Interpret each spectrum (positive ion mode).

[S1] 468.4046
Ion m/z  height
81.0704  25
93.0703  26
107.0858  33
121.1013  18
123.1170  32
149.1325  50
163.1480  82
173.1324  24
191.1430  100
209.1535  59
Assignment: Composition C28H54NO4+; not identified further. Estimated probability 0.93. RT = 8.6 min.
Annotated peaks: 209.1535 = C13H21O2+ | 191.1430 = C13H19O+ | 173.1324 = C13H17+ | 163.1480 = C12H19+ | 149.1325 = C11H17+ | 123.1170 = C9H15+ | 121.1013 = C9H13+ | 107.0858 = C8H11+ | 93.0703 = C7H9+ | 81.0704 = C6H9+

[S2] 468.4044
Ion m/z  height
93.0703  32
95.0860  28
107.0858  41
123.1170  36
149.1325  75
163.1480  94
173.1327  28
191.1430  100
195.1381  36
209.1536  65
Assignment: Composition C28H54NO4+; not identified further. Estimated probability 0.93. RT = 8.7 min.
Annotated peaks: 209.1536 = C13H21O2+ | 195.1381 = C12H19O2+ | 191.1430 = C13H19O+ | 173.1327 = C13H17+ | 163.1480 = C12H19+ | 149.1325 = C11H17+ | 123.1170 = C9H15+ | 107.0858 = C8H11+ | 95.0860 = C7H11+ | 93.0703 = C7H9+

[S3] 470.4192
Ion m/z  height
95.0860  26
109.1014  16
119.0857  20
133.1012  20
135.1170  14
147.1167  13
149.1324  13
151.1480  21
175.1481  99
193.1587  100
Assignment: Ion C28H56NO4+, likely [M+NH4]+ of C28H52O4; structure open. Estimated probability 0.98. RT = 8.7 min.
Annotated peaks: 193.1587 = C13H21O+ | 175.1481 = C13H19+ | 151.1480 = C11H19+ | 149.1324 = C11H17+ | 147.1167 = C11H15+ | 135.1170 = C10H15+ | 133.1012 = C10H13+ | 119.0857 = C9H11+ | 109.1014 = C8H13+ | 95.0860 = C7H11+
Structure candidates for C28H52O4 [M+NH4]+, most likely first: 8-pentadecanoyloxytridec-9-enoic acid, CCCC=CC(CCCCCCC(=O)O)OC(=O)CCCCCCCCCCCCCC, p=30% | something else, p=70%

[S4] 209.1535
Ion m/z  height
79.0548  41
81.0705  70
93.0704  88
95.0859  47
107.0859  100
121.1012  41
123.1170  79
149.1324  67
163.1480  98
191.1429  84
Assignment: Composition C13H21O2+; not identified further. Possibly formed in the source. Estimated probability 1.00. RT = 8.7 min.
Annotated peaks: 191.1429 = C13H19O+ (H2O lost) | 163.1480 = C12H19+ (CH2O2 lost) | 149.1324 = C11H17+ (C2H4O2 lost) | 123.1170 = C9H15+ (C4H6O2 lost) | 121.1012 = C9H13+ (C4H8O2 lost) | 107.0859 = C8H11+ | 95.0859 = C7H11+ | 93.0704 = C7H9+ | 81.0705 = C6H9+ | 79.0548 = C6H7+

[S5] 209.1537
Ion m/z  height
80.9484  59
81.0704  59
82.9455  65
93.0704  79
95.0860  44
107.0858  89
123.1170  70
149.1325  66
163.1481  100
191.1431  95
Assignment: Composition C13H21O2+; not identified further. Estimated probability 1.00. RT = 8.8 min.
Annotated peaks: 191.1431 = C13H19O+ (H2O lost) | 163.1481 = C12H19+ (CH2O2 lost) | 149.1325 = C11H17+ (C2H4O2 lost) | 123.1170 = C9H15+ (C4H6O2 lost) | 107.0858 = C8H11+ | 95.0860 = C7H11+ | 93.0704 = C7H9+ | 81.0704 = C6H9+

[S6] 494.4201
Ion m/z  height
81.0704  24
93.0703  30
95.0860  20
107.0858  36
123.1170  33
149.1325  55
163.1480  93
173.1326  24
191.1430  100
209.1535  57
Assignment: Composition C30H56NO4+; not identified further. Estimated probability 0.98. RT = 8.9 min.
Annotated peaks: 209.1535 = C13H21O2+ | 191.1430 = C13H19O+ | 173.1326 = C13H17+ | 163.1480 = C12H19+ | 149.1325 = C11H17+ | 123.1170 = C9H15+ | 107.0858 = C8H11+ | 95.0860 = C7H11+ | 93.0703 = C7H9+ | 81.0704 = C6H9+

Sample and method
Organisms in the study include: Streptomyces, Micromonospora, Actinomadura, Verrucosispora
Mass spectrometer: Q Exactive
Preparation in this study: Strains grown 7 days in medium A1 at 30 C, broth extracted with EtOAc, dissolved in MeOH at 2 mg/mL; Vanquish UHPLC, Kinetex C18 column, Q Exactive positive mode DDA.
Sample metadata: strain: PTE-040; extract: ethyl acetate; time: 7 days; material: bacterial culture crude extract; method: Q Exactive, C18, positive mode; medium: medium A1
Study: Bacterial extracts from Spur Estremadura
